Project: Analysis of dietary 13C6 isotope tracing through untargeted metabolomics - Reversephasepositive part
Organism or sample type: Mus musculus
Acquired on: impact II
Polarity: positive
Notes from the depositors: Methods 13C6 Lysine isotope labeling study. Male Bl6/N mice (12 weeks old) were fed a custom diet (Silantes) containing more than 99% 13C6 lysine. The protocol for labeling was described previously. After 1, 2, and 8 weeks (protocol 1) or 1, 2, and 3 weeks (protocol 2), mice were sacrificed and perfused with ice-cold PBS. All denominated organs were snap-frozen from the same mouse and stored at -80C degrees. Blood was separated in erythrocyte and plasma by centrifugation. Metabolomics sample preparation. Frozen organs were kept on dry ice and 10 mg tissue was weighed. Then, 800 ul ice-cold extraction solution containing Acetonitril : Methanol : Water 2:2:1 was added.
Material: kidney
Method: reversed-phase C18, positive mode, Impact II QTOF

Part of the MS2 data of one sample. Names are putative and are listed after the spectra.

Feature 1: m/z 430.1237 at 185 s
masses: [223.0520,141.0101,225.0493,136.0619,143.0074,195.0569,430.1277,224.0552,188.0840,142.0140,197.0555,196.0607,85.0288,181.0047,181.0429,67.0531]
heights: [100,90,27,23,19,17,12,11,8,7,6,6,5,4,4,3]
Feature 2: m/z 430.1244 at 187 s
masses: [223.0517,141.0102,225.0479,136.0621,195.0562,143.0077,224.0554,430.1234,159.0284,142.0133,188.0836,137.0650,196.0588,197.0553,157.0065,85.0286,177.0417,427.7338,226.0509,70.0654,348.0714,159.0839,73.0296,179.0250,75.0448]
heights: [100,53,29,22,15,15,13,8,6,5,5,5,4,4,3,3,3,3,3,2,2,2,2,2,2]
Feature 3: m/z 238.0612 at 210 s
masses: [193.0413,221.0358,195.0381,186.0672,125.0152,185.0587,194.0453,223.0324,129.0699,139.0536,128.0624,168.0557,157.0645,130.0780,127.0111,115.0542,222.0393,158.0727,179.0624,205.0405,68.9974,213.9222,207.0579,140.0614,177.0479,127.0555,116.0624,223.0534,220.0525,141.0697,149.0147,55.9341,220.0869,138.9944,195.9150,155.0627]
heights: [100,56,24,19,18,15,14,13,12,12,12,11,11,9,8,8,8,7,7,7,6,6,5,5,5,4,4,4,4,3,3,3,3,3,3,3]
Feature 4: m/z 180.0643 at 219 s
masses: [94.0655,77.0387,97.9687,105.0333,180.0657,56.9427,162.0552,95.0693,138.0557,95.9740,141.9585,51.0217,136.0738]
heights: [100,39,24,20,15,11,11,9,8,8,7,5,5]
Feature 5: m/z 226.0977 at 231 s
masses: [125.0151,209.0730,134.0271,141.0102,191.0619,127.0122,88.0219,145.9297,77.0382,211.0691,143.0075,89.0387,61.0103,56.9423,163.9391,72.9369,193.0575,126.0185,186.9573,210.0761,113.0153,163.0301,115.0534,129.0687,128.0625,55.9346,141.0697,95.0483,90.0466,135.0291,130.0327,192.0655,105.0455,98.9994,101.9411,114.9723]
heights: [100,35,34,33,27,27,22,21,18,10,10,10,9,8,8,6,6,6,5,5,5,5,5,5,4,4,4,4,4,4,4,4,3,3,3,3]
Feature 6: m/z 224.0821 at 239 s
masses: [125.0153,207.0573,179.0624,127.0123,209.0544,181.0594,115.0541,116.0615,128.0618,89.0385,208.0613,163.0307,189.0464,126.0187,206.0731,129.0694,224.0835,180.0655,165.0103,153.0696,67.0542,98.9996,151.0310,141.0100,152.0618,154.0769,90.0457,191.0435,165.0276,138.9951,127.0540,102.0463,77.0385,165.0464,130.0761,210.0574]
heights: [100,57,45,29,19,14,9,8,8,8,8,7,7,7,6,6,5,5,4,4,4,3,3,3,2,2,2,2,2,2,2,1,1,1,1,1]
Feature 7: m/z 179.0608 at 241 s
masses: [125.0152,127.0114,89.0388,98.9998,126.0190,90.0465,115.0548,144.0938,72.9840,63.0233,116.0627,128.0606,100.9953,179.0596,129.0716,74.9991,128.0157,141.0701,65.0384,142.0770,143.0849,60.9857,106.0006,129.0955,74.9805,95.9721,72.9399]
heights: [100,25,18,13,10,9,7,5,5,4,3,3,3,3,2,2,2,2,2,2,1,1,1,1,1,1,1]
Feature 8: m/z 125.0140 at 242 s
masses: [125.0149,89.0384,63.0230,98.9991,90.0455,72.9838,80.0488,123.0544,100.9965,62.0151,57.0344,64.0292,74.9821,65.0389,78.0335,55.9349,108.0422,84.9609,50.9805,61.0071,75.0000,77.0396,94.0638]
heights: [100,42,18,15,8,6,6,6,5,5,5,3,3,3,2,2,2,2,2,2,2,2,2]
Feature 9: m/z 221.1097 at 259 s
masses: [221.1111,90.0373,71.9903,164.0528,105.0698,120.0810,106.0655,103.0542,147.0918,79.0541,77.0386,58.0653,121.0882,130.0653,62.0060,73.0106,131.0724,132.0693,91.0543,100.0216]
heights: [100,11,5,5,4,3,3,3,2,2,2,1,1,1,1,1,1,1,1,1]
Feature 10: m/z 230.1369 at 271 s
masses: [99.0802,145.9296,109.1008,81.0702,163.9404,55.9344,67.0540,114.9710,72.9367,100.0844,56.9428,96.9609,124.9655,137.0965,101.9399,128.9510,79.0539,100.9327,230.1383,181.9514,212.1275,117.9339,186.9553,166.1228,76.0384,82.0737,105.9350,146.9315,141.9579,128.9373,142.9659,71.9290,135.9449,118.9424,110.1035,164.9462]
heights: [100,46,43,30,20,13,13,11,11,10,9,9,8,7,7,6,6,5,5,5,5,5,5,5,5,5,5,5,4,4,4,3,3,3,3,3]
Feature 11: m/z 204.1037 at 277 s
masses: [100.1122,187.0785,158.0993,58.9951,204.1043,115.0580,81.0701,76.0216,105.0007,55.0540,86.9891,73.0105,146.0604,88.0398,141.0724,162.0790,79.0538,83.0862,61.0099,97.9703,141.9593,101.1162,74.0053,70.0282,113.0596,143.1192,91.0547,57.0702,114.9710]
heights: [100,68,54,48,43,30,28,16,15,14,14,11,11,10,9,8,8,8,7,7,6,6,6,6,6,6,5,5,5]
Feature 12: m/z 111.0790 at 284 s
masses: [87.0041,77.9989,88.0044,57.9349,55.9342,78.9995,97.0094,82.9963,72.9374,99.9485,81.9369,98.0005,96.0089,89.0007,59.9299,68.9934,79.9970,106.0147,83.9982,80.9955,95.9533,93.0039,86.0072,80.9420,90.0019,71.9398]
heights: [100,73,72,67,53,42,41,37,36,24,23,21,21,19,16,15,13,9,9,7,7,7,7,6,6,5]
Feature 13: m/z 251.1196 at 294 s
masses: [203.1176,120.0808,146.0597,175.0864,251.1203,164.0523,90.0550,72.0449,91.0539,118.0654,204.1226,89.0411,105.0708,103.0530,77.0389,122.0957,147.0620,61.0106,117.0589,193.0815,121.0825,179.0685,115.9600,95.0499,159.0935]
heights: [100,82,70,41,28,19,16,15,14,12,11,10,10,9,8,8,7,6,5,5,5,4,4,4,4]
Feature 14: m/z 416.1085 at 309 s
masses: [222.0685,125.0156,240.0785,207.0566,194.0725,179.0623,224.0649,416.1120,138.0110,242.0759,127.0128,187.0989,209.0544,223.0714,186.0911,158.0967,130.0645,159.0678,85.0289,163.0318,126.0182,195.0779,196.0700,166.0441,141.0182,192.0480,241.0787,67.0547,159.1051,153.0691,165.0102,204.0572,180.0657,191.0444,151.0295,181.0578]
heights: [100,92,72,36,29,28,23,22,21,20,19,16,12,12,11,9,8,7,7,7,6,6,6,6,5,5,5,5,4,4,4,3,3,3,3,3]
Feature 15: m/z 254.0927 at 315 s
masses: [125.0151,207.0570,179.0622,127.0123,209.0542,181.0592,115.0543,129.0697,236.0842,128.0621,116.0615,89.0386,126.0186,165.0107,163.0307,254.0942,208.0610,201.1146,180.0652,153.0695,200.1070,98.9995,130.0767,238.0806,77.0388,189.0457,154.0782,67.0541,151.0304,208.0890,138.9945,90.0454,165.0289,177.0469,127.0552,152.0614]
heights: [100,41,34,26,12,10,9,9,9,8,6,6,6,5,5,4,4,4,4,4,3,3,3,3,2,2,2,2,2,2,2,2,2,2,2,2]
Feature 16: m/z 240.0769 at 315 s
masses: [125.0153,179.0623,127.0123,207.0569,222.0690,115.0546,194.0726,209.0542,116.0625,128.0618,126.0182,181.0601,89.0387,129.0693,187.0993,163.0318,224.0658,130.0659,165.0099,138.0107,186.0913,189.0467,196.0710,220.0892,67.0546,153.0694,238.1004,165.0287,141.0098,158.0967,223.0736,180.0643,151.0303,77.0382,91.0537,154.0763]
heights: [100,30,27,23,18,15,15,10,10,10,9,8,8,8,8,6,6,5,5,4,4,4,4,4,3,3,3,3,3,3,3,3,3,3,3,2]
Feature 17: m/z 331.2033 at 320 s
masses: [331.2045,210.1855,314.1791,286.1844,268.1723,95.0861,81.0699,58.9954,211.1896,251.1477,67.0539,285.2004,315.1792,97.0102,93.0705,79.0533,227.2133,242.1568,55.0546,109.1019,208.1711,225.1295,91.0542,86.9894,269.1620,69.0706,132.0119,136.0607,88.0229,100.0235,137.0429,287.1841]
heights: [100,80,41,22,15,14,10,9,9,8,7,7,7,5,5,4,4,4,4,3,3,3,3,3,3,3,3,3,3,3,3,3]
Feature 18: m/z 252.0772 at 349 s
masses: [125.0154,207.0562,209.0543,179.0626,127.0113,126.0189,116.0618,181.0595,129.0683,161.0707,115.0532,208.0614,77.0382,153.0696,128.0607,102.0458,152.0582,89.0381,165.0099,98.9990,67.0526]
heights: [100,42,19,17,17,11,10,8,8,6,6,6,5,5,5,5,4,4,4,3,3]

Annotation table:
1 (430.1237): No annotation.
2 (430.1244): No annotation.
3 (238.0612): The ion is C12H13ClNO2+.
Peak assignments: m/z 68.9974 C3HO2+ (C9H12ClN lost) | m/z 115.0542 C9H7+ (C3H6ClNO2 lost) | m/z 125.0152 C7H6Cl+ (C5H7NO2 lost) | m/z 128.0624 C10H8+• | m/z 129.0699 C10H9+ (C2H4ClNO2 lost) | m/z 139.0536 C11H7+ (CH6ClNO2 lost) | m/z 157.0645 C11H9O+ (CH4ClNO lost) | m/z 179.0624 C11H12Cl+ (CHNO2 lost) | m/z 193.0413 C11H10ClO+ (CH3NO lost) | m/z 221.0358 C12H10ClO2+ (NH3 lost)
4 (180.0643): C9H10NO3+; most likely C9H9NO3 as [M+H]+. No structure assigned.
Chance of each structure for C9H9NO3 [M+H]+: 4-Acetamidobenzoic acid, CC(=O)Nc1ccc(C(=O)O)cc1 0.19 | something else 0.81
Peak assignments: m/z 77.0387 C6H5+ (C3H5NO3 lost) | m/z 94.0655 C6H8N+ (C3H2O3 lost) | m/z 105.0333 C7H5O+ (C2H5NO2 lost) | m/z 138.0557 C7H8NO2+ (C2H2O lost) | m/z 162.0552 C9H8NO2+ (H2O lost) | m/z 180.0657 C9H10NO3+ (precursor)
5 (226.0977): The ion is C12H17ClNO+.
Peak assignments: m/z 77.0382 C6H5+ (C6H12ClNO lost) | m/z 89.0387 C7H5+ (C5H12ClNO lost) | m/z 95.0483 C6H7O+ (C6H10ClN lost) | m/z 113.0153 C6H6Cl+ (C6H11NO lost) | m/z 115.0534 C9H7+ (C3H10ClNO lost) | m/z 125.0151 C7H6Cl+ (C5H11NO lost) | m/z 141.0102 C7H6ClO+ (C5H11N lost) | m/z 163.0301 C10H8Cl+ (C2H9NO lost) | m/z 191.0619 C12H12Cl+ (H2O + NH3 lost) | m/z 209.0730 C12H14ClO+ (NH3 lost)
6 (224.0821): The ion is C12H15ClNO+.
Peak assignments: m/z 89.0385 C7H5+ (C5H10ClNO lost) | m/z 115.0541 C9H7+ (C3H8ClNO lost) | m/z 125.0153 C7H6Cl+ (C5H9NO lost) | m/z 129.0694 C10H9+ (C2H6ClNO lost) | m/z 163.0307 C10H8Cl+ (C2H7NO lost) | m/z 165.0103 C9H6ClO+ (C3H9N lost) | m/z 179.0624 C11H12Cl+ (CH3NO lost) | m/z 189.0464 C12H10Cl+ (H2O + NH3 lost) | m/z 206.0731 C12H13ClN+ (H2O lost) | m/z 207.0573 C12H12ClO+ (NH3 lost) | m/z 224.0835 C12H15ClNO+ (precursor)
7 (179.0608): The ion is C11H12Cl+. Likely class: Benzene and substituted derivatives. May be an in-source fragment.
Peak assignments: m/z 63.0233 C5H3+ (C6H9Cl lost) | m/z 72.9840 C3H2Cl+ (C8H10 lost) | m/z 89.0388 C7H5+ (C4H7Cl lost) | m/z 98.9998 C5H4Cl+ (C6H8 lost) | m/z 115.0548 C9H7+ (C2H5Cl lost) | m/z 125.0152 C7H6Cl+ (C4H6 lost)
8 (125.0140): The ion is C7H6Cl+.
Peak assignments: m/z 63.0230 C5H3+ (C2H3Cl lost) | m/z 65.0389 C5H5+ (C2HCl lost) | m/z 72.9838 C3H2Cl+ (C4H4 lost) | m/z 75.0000 C3H4Cl+ (C4H2 lost) | m/z 89.0384 C7H5+ (HCl lost) | m/z 90.0455 C7H6+• | m/z 98.9991 C5H4Cl+ (C2H2 lost) | m/z 125.0149 C7H6Cl+ (precursor)
9 (221.1097): Xylazine, C12H16N2S, [M+H]+, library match (level 2). SMILES Cc1cccc(C)c1NC1=NCCCS1.
Peak assignments: m/z 58.0653 C3H8N+ (C9H9NS lost) | m/z 62.0060 CH4NS+ (C11H13N lost) | m/z 71.9903 C2H2NS+ (C10H15N lost) | m/z 73.0106 C3H5S+ (C9H12N2 lost) | m/z 90.0373 C3H8NS+ (C9H9N lost) | m/z 100.0216 C4H6NS+ (piece *C1=NCCCS1) | m/z 103.0542 C8H7+ (C4H10N2S lost) | m/z 105.0698 C8H9+ (piece *c1c(C)cccc1C) | m/z 106.0655 C7H8N+ (C5H9NS lost) | m/z 120.0810 C8H10N+ (piece *Nc1c(C)cccc1C) | m/z 121.0882 C8H11N+• | m/z 130.0653 C9H8N+ (C3H9NS lost) | m/z 147.0918 C9H11N2+ (C3H6S lost) | m/z 164.0528 C9H10NS+ (C3H7N lost) | m/z 221.1111 C12H17N2S+ (precursor)
10 (230.1369): The ion is C11H20NO4+. Likely class: Carboxylic acids and derivatives.
Peak assignments: m/z 67.0540 C5H7+ (C6H13NO4 lost) | m/z 76.0384 C2H6NO2+ (C9H14O2 lost) | m/z 79.0539 C6H7+ (C5H13NO4 lost) | m/z 81.0702 C6H9+ (C5H11NO4 lost) | m/z 99.0802 C6H11O+ (C5H9NO3 lost) | m/z 109.1008 C8H13+ (C3H7NO4 lost) | m/z 137.0965 C9H13O+ (C2H7NO3 lost) | m/z 166.1228 C10H16NO+ (CH2O2 + H2O lost) | m/z 212.1275 C11H18NO3+ (H2O lost) | m/z 230.1383 C11H20NO4+ (precursor)
11 (204.1037): C9H18NO2S+; most likely C9H17NO2S as [M+H]+. No structure assigned. Likely class: Carboxylic acids and derivatives.
Chance of each structure for C9H17NO2S [M+H]+: 2-pentyl-1,3-thiazolidine-4-carboxylic acid, CCCCCC1NC(C(=O)O)CS1 0.27 | 2-pentan-2-yl-1,3-thiazolidine-4-carboxylic acid, CCCC(C)C1NC(C(=O)O)CS1 0.12 | CC(C)CCC1NC(C(=O)O)CS1 (in silico) 0.04 | CCC(C)CC1NC(C(=O)O)CS1 (in silico) 0.03 | something else 0.54
Peak assignments: m/z 55.0540 C4H7+ (C5H11NO2S lost) | m/z 57.0702 C4H9+ (C5H9NO2S lost) | m/z 58.9951 C2H3S+ (C7H15NO2 lost) | m/z 61.0099 C2H5S+ (C7H13NO2 lost) | m/z 70.0282 C3H4NO+ (C6H14OS lost) | m/z 73.0105 C3H5S+ (C6H13NO2 lost) | m/z 74.0053 C2H4NS+ (C7H14O2 lost) | m/z 76.0216 C2H6NS+ (C7H12O2 lost) | m/z 79.0538 C6H7+ (C3H11NO2S lost) | m/z 81.0701 C6H9+ (C3H9NO2S lost) | m/z 83.0862 C6H11+ (C3H7NO2S lost) | m/z 86.9891 C3H3OS+ (C6H15NO lost) | m/z 88.0398 C3H6NO2+ (C6H12S lost) | m/z 91.0547 C7H7+ (C2H11NO2S lost) | m/z 100.1122 C6H14N+ (C3H4O2S lost) | m/z 105.0007 C3H5O2S+ (C6H13N lost) | m/z 113.0596 C6H9O2+ (C3H9NS lost) | m/z 115.0580 C6H11S+ (C3H7NO2 lost) | m/z 141.0724 C8H13S+ (CH5NO2 lost) | m/z 158.0993 C8H16NS+ (CH2O2 lost) | m/z 187.0785 C9H15O2S+ (NH3 lost) | m/z 204.1043 C9H18NO2S+ (precursor)
12 (111.0790): No confident match or formula.
13 (251.1196): The ion is C13H19N2OS+.
Peak assignments: m/z 61.0106 C2H5S+ (C11H14N2O lost) | m/z 72.0449 C3H6NO+ (C10H13NS lost) | m/z 77.0389 C6H5+ (C7H14N2OS lost) | m/z 89.0411 C4H9S+ (C9H10N2O lost) | m/z 91.0539 C7H7+ (C6H12N2OS lost) | m/z 105.0708 C8H9+ (C5H10N2OS lost) | m/z 118.0654 C8H8N+ (C5H11NOS lost) | m/z 120.0808 C8H10N+ (C5H9NOS lost) | m/z 122.0957 C8H12N+ (C5H7NOS lost) | m/z 146.0597 C9H8NO+ (C4H11NS lost) | m/z 164.0523 C9H10NS+ (C4H9NO lost) | m/z 175.0864 C10H11N2O+ (C3H8S lost) | m/z 203.1176 C12H15N2O+ (CH4S lost) | m/z 251.1203 C13H19N2OS+ (precursor)
14 (416.1085): C18H23ClNO8+; most likely C18H22ClNO8 as [M+H]+. No structure assigned.
Chance of each structure for C18H22ClNO8 [M+H]+: O=C(O)C1OC(ONC2(c3ccccc3Cl)CCCCC2=O)C(O)C(O)C1O (in silico) 0.22 | something else 0.78
Peak assignments: m/z 67.0547 C5H7+ | m/z 85.0289 C4H5O2+ | m/z 125.0156 C7H6Cl+ | m/z 130.0645 C9H8N+ | m/z 138.0110 C7H5ClN+ | m/z 141.0182 C6H5O4+ | m/z 153.0691 C12H9+ | m/z 158.0967 C11H12N+ | m/z 163.0318 C10H8Cl+ | m/z 179.0623 C11H12Cl+ | m/z 186.0911 C12H12NO+ | m/z 187.0989 C12H13NO+• | m/z 194.0725 C11H13ClN+ | m/z 207.0566 C12H12ClO+ | m/z 222.0685 C12H13ClNO+ (C6H10O7 lost) | m/z 240.0785 C12H15ClNO2+ (C6H8O6 lost) | m/z 241.0787 C16H14Cl+ (C2H9NO8 lost) | m/z 416.1120 C18H23ClNO8+ (precursor)
15 (254.0927): The ion is C13H17ClNO2+. Likely class: Benzene and substituted derivatives.
Peak assignments: m/z 89.0386 C7H5+ (C6H12ClNO2 lost) | m/z 115.0543 C9H7+ (C4H10ClNO2 lost) | m/z 125.0151 C7H6Cl+ (C6H11NO2 lost) | m/z 129.0697 C10H9+ (C3H8ClNO2 lost) | m/z 163.0307 C10H8Cl+ (C3H9NO2 lost) | m/z 165.0107 C9H6ClO+ (C4H11NO lost) | m/z 179.0622 C11H12Cl+ (C2H5NO2 lost) | m/z 207.0570 C12H12ClO+ (CH5NO lost) | m/z 236.0842 C13H15ClNO+ (H2O lost) | m/z 254.0942 C13H17ClNO2+ (precursor)
16 (240.0769): The ion is C12H15ClNO2+. Likely class: Benzene and substituted derivatives.
Peak assignments: m/z 89.0387 C7H5+ (C5H10ClNO2 lost) | m/z 115.0546 C9H7+ (C3H8ClNO2 lost) | m/z 116.0625 C9H8+• | m/z 125.0153 C7H6Cl+ (C5H9NO2 lost) | m/z 128.0618 C10H8+• | m/z 129.0693 C10H9+ (C2H6ClNO2 lost) | m/z 130.0659 C9H8N+ (C3H7ClO2 lost) | m/z 138.0107 C7H5ClN+ (C5H10O2 lost) | m/z 163.0318 C10H8Cl+ (C2H7NO2 lost) | m/z 165.0099 C9H6ClO+ (C3H9NO lost) | m/z 179.0623 C11H12Cl+ (CH3NO2 lost) | m/z 194.0726 C11H13ClN+ (CH2O2 lost) | m/z 222.0690 C12H13ClNO+ (H2O lost)
17 (331.2033): The ion is C16H31N2O3S+. Likely class: Carboxylic acids and derivatives.
Peak assignments: m/z 55.0546 C4H7+ | m/z 58.9954 C2H3S+ | m/z 67.0539 C5H7+ | m/z 79.0533 C6H7+ | m/z 81.0699 C6H9+ | m/z 93.0705 C7H9+ | m/z 95.0861 C7H11+ | m/z 97.0102 C5H5S+ | m/z 109.1019 C8H13+ | m/z 210.1855 C13H24NO+ (C3H7NO2S lost) | m/z 242.1568 C13H24NOS+ (C3H7NO2 lost) | m/z 268.1723 C15H26NOS+ (CH5NO2 lost) | m/z 285.2004 C15H29N2OS+ (CH2O2 lost) | m/z 286.1844 C15H28NO2S+ (CH3NO lost) | m/z 314.1791 C16H28NO3S+ (NH3 lost) | m/z 331.2045 C16H31N2O3S+ (precursor)
18 (252.0772): The ion is C13H15ClNO2+. Likely class: Benzene and substituted derivatives.
Peak assignments: m/z 77.0382 C6H5+ (C7H10ClNO2 lost) | m/z 115.0532 C9H7+ (C4H8ClNO2 lost) | m/z 125.0154 C7H6Cl+ (C6H9NO2 lost) | m/z 153.0696 C12H9+ (CH6ClNO2 lost) | m/z 179.0626 C11H12Cl+ (C2H3NO2 lost) | m/z 207.0562 C12H12ClO+ (CH3NO lost)
